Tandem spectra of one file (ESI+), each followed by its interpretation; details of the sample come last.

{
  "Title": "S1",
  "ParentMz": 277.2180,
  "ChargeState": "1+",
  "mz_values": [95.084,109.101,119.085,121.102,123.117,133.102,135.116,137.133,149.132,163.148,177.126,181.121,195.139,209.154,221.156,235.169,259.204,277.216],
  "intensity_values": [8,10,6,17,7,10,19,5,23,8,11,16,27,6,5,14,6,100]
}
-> The ion is C18H29O2+. (p = 1.00). RT = 5.9 min.
Annotated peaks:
95.084: C7H11+
109.101: C8H13+
119.085: C9H11+
121.102: C9H13+
123.117: C9H15+
133.102: C10H13+
135.116: C10H15+
137.133: C10H17+
149.132: C11H17+
163.148: C12H19+
177.126: C12H17O+
181.121: C11H17O2+ (loss of C7H12)
195.139: C12H19O2+ (loss of C6H10)
209.154: C13H21O2+ (loss of C5H8)
235.169: C15H23O2+ (loss of C3H6)
259.204: C18H27O+ (loss of H2O)
277.216: C18H29O2+ (precursor)

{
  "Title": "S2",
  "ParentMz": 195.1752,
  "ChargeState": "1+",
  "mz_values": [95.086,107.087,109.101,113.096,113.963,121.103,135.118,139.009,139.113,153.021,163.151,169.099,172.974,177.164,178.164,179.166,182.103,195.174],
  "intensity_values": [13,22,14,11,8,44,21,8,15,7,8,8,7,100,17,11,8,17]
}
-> The ion is C13H23O+. (p = 0.99). RT = 6.1 min.
Ranked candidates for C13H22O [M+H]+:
0.10 Theaspirane, CC1=CCCC(C)(C)C12CCC(C)O2
0.03 4,8-dimethyltricyclo[5.2.2.01,6]undecan-9-ol, CC1CCC23CCC(C(C)C2O)C3C1
0.87 not listed
Annotated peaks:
95.086: C7H11+
107.087: C8H11+ (loss of C5H12O)
109.101: C8H13+ (loss of C5H10O)
113.096: C7H13O+ (loss of C6H10)
139.113: C9H15O+ (loss of C4H8)
177.164: C13H21+ (loss of H2O)
195.174: C13H23O+ (precursor)

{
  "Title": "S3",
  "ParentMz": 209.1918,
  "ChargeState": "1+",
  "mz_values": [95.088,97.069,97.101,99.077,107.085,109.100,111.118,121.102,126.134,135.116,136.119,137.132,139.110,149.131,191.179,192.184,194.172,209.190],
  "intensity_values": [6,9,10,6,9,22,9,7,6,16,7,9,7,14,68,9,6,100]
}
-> The ion is C14H25O+. (p = 0.98). RT = 6.5 min.
Annotated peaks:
97.101: C7H13+
107.085: C8H11+
109.100: C8H13+
111.118: C8H15+ (loss of C6H10O)
121.102: C9H13+ (loss of C5H12O)
135.116: C10H15+ (loss of C4H10O)
137.132: C10H17+ (loss of C4H8O)
139.110: C9H15O+ (loss of C5H10)
149.131: C11H17+ (loss of C3H8O)
191.179: C14H23+ (loss of H2O)
209.190: C14H25O+ (precursor)

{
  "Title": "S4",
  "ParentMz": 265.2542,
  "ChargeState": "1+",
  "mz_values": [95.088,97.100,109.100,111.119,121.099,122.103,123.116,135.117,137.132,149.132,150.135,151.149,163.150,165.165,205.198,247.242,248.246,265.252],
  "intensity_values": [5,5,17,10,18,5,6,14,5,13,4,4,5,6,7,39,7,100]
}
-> The ion is C18H33O+. (p = 1.00). RT = 7.8 min.
Annotated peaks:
97.100: C7H13+
109.100: C8H13+
121.099: C9H13+
123.116: C9H15+
135.117: C10H15+
137.132: C10H17+
149.132: C11H17+
151.149: C11H19+
165.165: C12H21+
247.242: C18H31+ (loss of H2O)
265.252: C18H33O+ (precursor)

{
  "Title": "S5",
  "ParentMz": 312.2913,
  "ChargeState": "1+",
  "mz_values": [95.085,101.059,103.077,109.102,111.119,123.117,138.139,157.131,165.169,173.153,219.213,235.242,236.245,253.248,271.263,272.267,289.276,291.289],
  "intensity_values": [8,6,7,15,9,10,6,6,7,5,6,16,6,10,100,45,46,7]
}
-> The ion is C19H38NO2+. (p = 0.97). RT = 7.8 min.
Annotated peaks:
95.085: C7H11+
101.059: C5H9O2+
109.102: C8H13+
123.117: C9H15+
173.153: C10H21O2+
235.242: C17H31+ (loss of C2H7NO2)
253.248: C17H33O+ (loss of C2H5NO)
271.263: C17H35O2+ (loss of C2H3N)

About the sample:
Sample origin: Homo sapiens
MS platform: maXis
Study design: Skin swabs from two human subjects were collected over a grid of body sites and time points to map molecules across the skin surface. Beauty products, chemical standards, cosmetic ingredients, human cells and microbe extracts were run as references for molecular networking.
This injection: material: skin swab
Dataset: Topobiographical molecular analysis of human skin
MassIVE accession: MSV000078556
